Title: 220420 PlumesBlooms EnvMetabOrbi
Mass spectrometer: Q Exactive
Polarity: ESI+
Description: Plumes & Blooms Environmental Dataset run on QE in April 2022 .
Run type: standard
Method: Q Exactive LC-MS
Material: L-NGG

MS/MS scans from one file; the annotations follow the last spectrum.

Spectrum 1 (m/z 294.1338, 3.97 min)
147.081/1.000[C10H11O+ (C5H9NO4 lost)]  95.049/0.685[C6H7O+ (C9H13NO4 lost)]  276.123/0.627[C15H18NO4+ (H2O lost)]  165.091/0.531[C10H13O2+ (C5H7NO3 lost)]  114.055/0.356[C5H8NO2+ (C10H12O3 lost)]  142.050/0.349  84.045/0.319[C4H6NO+]  119.086/0.281[C9H11+ (C6H9NO5 lost)]  294.134/0.264[C15H20NO5+ precursor]  163.075/0.206[C10H11O2+ (C5H9NO3 lost)]  130.050/0.176  212.092/0.080[C10H14NO4+ (C5H6O lost)]  123.081/0.072[C8H11O+ (C7H9NO4 lost)]  166.086/0.058[C9H12NO2+ (C6H8O3 lost)]  126.055/0.035  91.054/0.034  129.070/0.032
Spectrum 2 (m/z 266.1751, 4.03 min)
266.175/1.000[C15H24NO3+ precursor]  142.050/0.715  114.055/0.297[C5H8NO2+ (C10H16O lost)]  137.133/0.223[C10H17+ (C5H7NO3 lost)]  84.045/0.150[C4H6NO+ (C11H18O2 lost)]  130.050/0.149  95.086/0.051[C7H11+ (C8H13NO3 lost)]  81.070/0.043[C6H9+ (C9H15NO3 lost)]
Spectrum 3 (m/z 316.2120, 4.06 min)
162.076/1.000[C6H12NO4+ (C10H18O lost)]  81.070/0.917[C6H9+]  95.086/0.409[C7H11+]  137.133/0.383[C10H17+ (C6H13NO5 lost)]  144.066/0.351[C6H10NO3+ (C10H20O2 lost)]  84.045/0.171[C4H6NO+]  116.071/0.149[C5H10NO2+]  130.050/0.118  316.213/0.082[C16H30NO5+ precursor]  298.202/0.050[C16H28NO4+ (H2O lost)]  160.061/0.049[C6H10NO4+ (C10H20O lost)]  151.112/0.037  114.055/0.037  102.055/0.035
Spectrum 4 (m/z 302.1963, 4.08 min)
160.061/1.000[C6H10NO4+ (C9H18O lost)]  114.055/0.398[C5H8NO2+ (C10H20O3 lost)]  142.050/0.293  84.045/0.182[C4H6NO+]  302.196/0.169[C15H28NO5+ precursor]  284.186/0.168[C15H26NO4+ (H2O lost)]  148.061/0.101[C5H10NO4+ (C10H18O lost)]  137.133/0.075[C10H17+ (C5H11NO5 lost)]  130.050/0.040  81.070/0.037  102.055/0.030
Spectrum 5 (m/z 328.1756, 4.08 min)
163.112/1.000[C11H15O+ (C5H11NO5 lost)]  292.155/0.710[C16H22NO4+ (2 H2O lost)]  142.050/0.687  149.096/0.556[C10H13O+ (C6H13NO5 lost)]  114.055/0.453[C5H8NO2+]  130.050/0.448  278.139/0.312[C15H20NO4+ (CH6O2 lost)]  310.165/0.310[C16H24NO5+ (H2O lost)]  84.045/0.301[C4H6NO+]  145.101/0.288[C11H13+ (C5H13NO6 lost)]  135.117/0.284[C10H15+ (C6H11NO6 lost)]  328.177/0.230[C16H26NO6+ precursor]  151.112/0.205[C10H15O+ (C6H11NO5 lost)]  266.175/0.180[C15H24NO3+ (CH2O3 lost)]  274.144/0.139[C16H20NO3+ (3 H2O lost)]  93.070/0.136[C7H9+]  81.070/0.112[C6H9+]  252.123/0.110[C13H18NO4+ (C3H8O2 lost)]  264.160/0.100[C15H22NO3+ (CH2O2 + H2O lost)]  174.076/0.098[C7H12NO4+ (C9H14O2 lost)]  123.081/0.085[C8H11O+]  83.049/0.082[C5H7O+]  275.129/0.077[C16H19O4+ (2 H2O + NH3 lost)]  107.086/0.074[C8H11+]  144.065/0.073[C6H10NO3+ (C10H16O3 lost)]  128.070/0.071[C6H10NO2+]  135.080/0.070[C9H11O+ (C7H15NO5 lost)]  310.198/0.067
Spectrum 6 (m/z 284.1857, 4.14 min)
142.050/1.000  114.055/0.633[C5H8NO2+ (C10H18O2 lost)]  84.045/0.421[C4H6NO+]  130.050/0.412  137.096/0.354[C9H13O+ (C6H13NO3 lost)]  81.070/0.269[C6H9+]  95.086/0.261[C7H11+ (C8H15NO4 lost)]  137.132/0.235[C10H17+ (C5H9NO4 lost)]  266.140/0.193  248.129/0.140  266.175/0.108[C15H24NO3+ (H2O lost)]  119.086/0.107[C9H11+ (C6H15NO4 lost)]  226.108/0.097[C11H16NO4+ (C4H10 lost)]  208.097/0.056  170.045/0.043[C7H8NO4+ (C8H18 lost)]  267.121/0.036  198.112/0.033  149.096/0.030
Spectrum 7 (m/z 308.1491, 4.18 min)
308.149/1.000[C16H22NO5+ precursor]  164.107/0.668[C10H14NO+ (C6H8O4 lost)]  85.029/0.188[C4H5O2+]  122.060/0.035[C7H8NO+ (C9H14O4 lost)]  145.050/0.021
Spectrum 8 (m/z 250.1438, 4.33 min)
151.112/1.000[C10H15O+ (C4H5NO2 lost)]  133.101/0.971[C10H13+ (C4H7NO3 lost)]  250.143/0.400[C14H20NO3+ precursor]  93.070/0.189[C7H9+ (C7H11NO3 lost)]  109.065/0.181[C7H9O+ (C7H11NO2 lost)]  105.070/0.114[C8H9+ (C6H11NO3 lost)]  100.039/0.113[C4H6NO2+ (C10H14O lost)]  232.133/0.106[C14H18NO2+ (H2O lost)]  194.082/0.093[C10H12NO3+ (C4H8 lost)]  123.117/0.085[C9H15+ (C5H5NO3 lost)]  109.101/0.084[C8H13+ (C6H7NO3 lost)]  112.039/0.084[C5H6NO2+ (C9H14O lost)]  81.070/0.081[C6H9+ (C8H11NO3 lost)]  84.045/0.073[C4H6NO+ (C10H14O2 lost)]  91.054/0.072[C7H7+ (C7H13NO3 lost)]  95.049/0.057[C6H7O+ (C8H13NO2 lost)]  180.103/0.055  176.107/0.051[C11H14NO+ (C3H6O2 lost)]  232.099/0.050  182.081/0.049[C9H12NO3+ (C5H8 lost)]  101.059/0.049[C5H9O2+ (C9H11NO lost)]  246.306/0.048
Spectrum 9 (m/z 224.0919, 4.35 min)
95.049/1.000[C6H7O+ (C5H7NO3 lost)]  142.050/0.184  114.055/0.154[C5H8NO2+ (C6H6O2 lost)]  178.087/0.127[C10H12NO2+ (CH2O2 lost)]  84.045/0.080[C4H6NO+ (C7H8O3 lost)]  224.093/0.067[C11H14NO4+ precursor]  165.055/0.053[C9H9O3+ (C2H5NO lost)]  150.092/0.036  93.070/0.036
Spectrum 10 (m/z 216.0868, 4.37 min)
130.050/1.000  84.045/0.383[C4H6NO+ (C5H8O4 lost)]  198.076/0.284[C9H12NO4+ (H2O lost)]  152.071/0.245[C8H10NO2+ (CH2O2 + H2O lost)]  87.044/0.100[C4H7O2+ (C5H7NO3 lost)]  216.087/0.086[C9H14NO5+ precursor]  142.050/0.080  114.055/0.066[C5H8NO2+ (C4H6O3 lost)]
Spectrum 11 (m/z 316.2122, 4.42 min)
81.070/1.000[C6H9+]  148.061/0.505[C5H10NO4+ (C11H20O lost)]  137.133/0.430[C10H17+ (C6H13NO5 lost)]  95.086/0.350[C7H11+]  130.050/0.176  84.045/0.096[C4H6NO+]  102.055/0.070[C4H8NO2+]  284.185/0.054[C15H26NO4+ (CH4O lost)]  316.212/0.044[C16H30NO5+ precursor]  79.054/0.032
Spectrum 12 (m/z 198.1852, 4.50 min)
198.185/1.000[C12H24NO+ precursor]  109.101/0.774[C8H13+ (C4H11NO lost)]  180.175/0.262[C12H22N+ (H2O lost)]  107.086/0.189[C8H11+ (C4H13NO lost)]  81.070/0.170[C6H9+ (C6H15NO lost)]  135.117/0.167[C10H15+ (C2H9NO lost)]  95.086/0.151[C7H11+ (C5H13NO lost)]  93.070/0.146[C7H9+ (C5H15NO lost)]  137.133/0.112[C10H17+ (C2H7NO lost)]  98.096/0.053[C6H12N+ (C6H12O lost)]  152.071/0.043  124.112/0.033[C8H14N+ (C4H10O lost)]  88.076/0.031  97.065/0.030  153.127/0.025  79.054/0.024
Spectrum 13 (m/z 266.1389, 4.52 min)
93.070/1.000[C7H9+ (C7H11NO4 lost)]  137.096/0.939[C9H13O+ (C5H7NO3 lost)]  119.086/0.530[C9H11+ (C5H9NO4 lost)]  142.050/0.492  114.055/0.446[C5H8NO2+ (C9H12O2 lost)]  95.086/0.432[C7H11+ (C7H9NO4 lost)]  84.045/0.348[C4H6NO+ (C10H14O3 lost)]  130.050/0.343  266.139/0.137[C14H20NO4+ precursor]  95.049/0.110[C6H7O+ (C8H13NO3 lost)]  248.128/0.089[C14H18NO3+ (H2O lost)]  224.129/0.072[C12H18NO3+ (C2H2O lost)]  109.101/0.066[C8H13+ (C6H7NO4 lost)]  107.086/0.065[C8H11+ (C6H9NO4 lost)]  91.054/0.059[C7H7+ (C7H13NO4 lost)]  79.055/0.036  208.098/0.033  125.096/0.033  109.065/0.031
Spectrum 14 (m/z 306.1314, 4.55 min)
306.132/1.000[C14H21NNaO5+ precursor]  165.089/0.165[C8H14NaO2+ (C6H7NO3 lost)]  288.121/0.117[C14H19NNaO4+ (H2O lost)]  244.131/0.031[C13H19NNaO2+ (CH2O3 lost)]  278.137/0.010[C13H21NNaO4+ (CO lost)]  236.090/0.009[C10H15NNaO4+ (C4H6O lost)]  107.967/0.008  173.968/0.007
Spectrum 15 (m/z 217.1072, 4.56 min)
155.070/1.000[C8H11O3+ (C2H6O2 lost)]  173.081/0.906[C8H13O4+ (C2H4O lost)]  217.107/0.742[C10H17O5+ precursor]  111.044/0.614[C6H7O2+ (C4H10O3 lost)]  80.948/0.303  129.055/0.182[C6H9O3+ (C4H8O2 lost)]  83.049/0.174[C5H7O+ (C5H10O4 lost)]  101.060/0.151[C5H9O2+ (C5H8O3 lost)]  199.096/0.103[C10H15O4+ (H2O lost)]  89.060/0.075[C4H9O2+ (C6H8O3 lost)]  90.977/0.069  127.075/0.044[C7H11O2+ (C3H6O3 lost)]  83.086/0.032
Spectrum 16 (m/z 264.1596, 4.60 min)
93.070/1.000[C7H9+ (C8H13NO3 lost)]  135.117/0.937[C10H15+ (C5H7NO3 lost)]  107.086/0.370[C8H11+ (C7H11NO3 lost)]  264.160/0.085[C15H22NO3+ precursor]  91.054/0.061[C7H7+ (C8H15NO3 lost)]  142.050/0.046  114.055/0.046[C5H8NO2+ (C10H14O lost)]  84.045/0.038
Spectrum 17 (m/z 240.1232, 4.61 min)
142.050/1.000  114.055/0.729[C5H8NO2+ (C7H10O2 lost)]  93.070/0.597[C7H9+ (C5H9NO4 lost)]  84.045/0.407[C4H6NO+ (C8H12O3 lost)]  130.050/0.316  240.123/0.301[C12H18NO4+ precursor]  91.054/0.079[C7H7+ (C5H11NO4 lost)]  111.080/0.074[C7H11O+ (C5H7NO3 lost)]  222.113/0.040  195.123/0.037  100.112/0.035
Spectrum 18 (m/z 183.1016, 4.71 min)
165.091/1.000[C10H13O2+ (H2O lost)]  125.060/0.995[C7H9O2+ (C3H6O lost)]  123.044/0.242[C7H7O2+ (C3H8O lost)]  113.964/0.111  97.065/0.036  109.101/0.034  137.060/0.032  95.049/0.032
Spectrum 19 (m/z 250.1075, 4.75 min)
123.044/1.000[C7H7O2+ (C6H9NO2 lost)]  250.108/0.973[C13H16NO4+ precursor]  190.086/0.719[C11H12NO2+ (C2H4O2 lost)]  162.092/0.306[C10H12NO+ (C3H4O3 lost)]  222.113/0.192[C12H16NO3+ (CO lost)]  148.076/0.070[C9H10NO+ (C4H6O3 lost)]  109.065/0.069[C7H9O+ (C6H7NO3 lost)]  139.075/0.055[C8H11O2+ (C5H5NO2 lost)]  120.081/0.054[C8H10N+ (C5H6O4 lost)]  124.076/0.042[C7H10NO+ (C6H6O3 lost)]  151.112/0.039  145.065/0.038  135.080/0.034  147.080/0.033
Spectrum 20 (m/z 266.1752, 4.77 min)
142.050/1.000  114.055/0.567[C5H8NO2+ (C10H16O lost)]  266.175/0.467[C15H24NO3+ precursor]  84.045/0.325[C4H6NO+ (C11H18O2 lost)]  130.050/0.246  81.070/0.224[C6H9+ (C9H15NO3 lost)]  137.133/0.198[C10H17+ (C5H7NO3 lost)]  95.086/0.100[C7H11+ (C8H13NO3 lost)]  93.070/0.063[C7H9+ (C8H15NO3 lost)]  156.066/0.059[C7H10NO3+ (C8H14 lost)]  198.112/0.057[C10H16NO3+ (C5H8 lost)]  210.113/0.048[C11H16NO3+ (C4H8 lost)]  119.086/0.044[C9H11+ (C6H13NO3 lost)]  137.096/0.040

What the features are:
1 (294.1338): C15H20NO5+; most likely C15H19NO5 as [M+H]+. No structure assigned. Class: Carboxylic acids and derivatives.
2 (266.1751): The ion is C15H24NO3+. Co-elutes with 5, which gives this ion as a fragment: possibly formed in the source.
3 (316.2120): C16H30NO5+; most likely C16H29NO5 as [M+H]+. No structure assigned.
4 (302.1963): C15H28NO5+; most likely C15H27NO5 as [M+H]+. No structure assigned. Confidence 0.98.
Chance of each structure for C15H27NO5 [M+H]+: 0.11 CC(C)=CCCC(C)(O)CCNC(CCC(=O)O)C(=O)O (in silico) | 0.89 not listed
5 (328.1756): The ion is C16H26NO6+. Confidence 0.99.
6 (284.1857): The ion is C15H26NO4+. Confidence 1.00.
7 (308.1491): The ion is C16H22NO5+. Confidence 0.92.
8 (250.1438): The ion is C14H20NO3+.
9 (224.0919): The ion is C11H14NO4+. Class: Carboxylic acids and derivatives. Confidence 0.98.
10 (216.0868): The ion is C9H14NO5+. Class: Carboxylic acids and derivatives.
11 (316.2122): C16H30NO5+; most likely C16H29NO5 as [M+H]+. No structure assigned. Class: Carboxylic acids and derivatives. Confidence 0.79.
Chance of each structure for C16H29NO5 [M+H]+: 0.15 COC(C)(C)CCCC(C)=CCNC(CCC(=O)O)C(=O)O (in silico) | 0.85 not listed
12 (198.1852): C12H24NO+; most likely C12H23NO as [M+H]+. No structure assigned. Confidence 0.85.
13 (266.1389): The ion is C14H20NO4+. Class: Carboxylic acids and derivatives.
14 (306.1314): The ion is C14H21NNaO5+. Confidence 0.97.
15 (217.1072): The ion is C10H17O5+. Confidence 0.99.
16 (264.1596): The ion is C15H22NO3+. Confidence 1.00.
17 (240.1232): The ion is C12H18NO4+. Class: Carboxylic acids and derivatives. Confidence 1.00.
18 (183.1016): C10H15O3+; most likely C10H14O3 as [M+H]+. No structure assigned. Confidence 0.79.
19 (250.1075): The ion is C13H16NO4+.
20 (266.1752): The ion is C15H24NO3+.
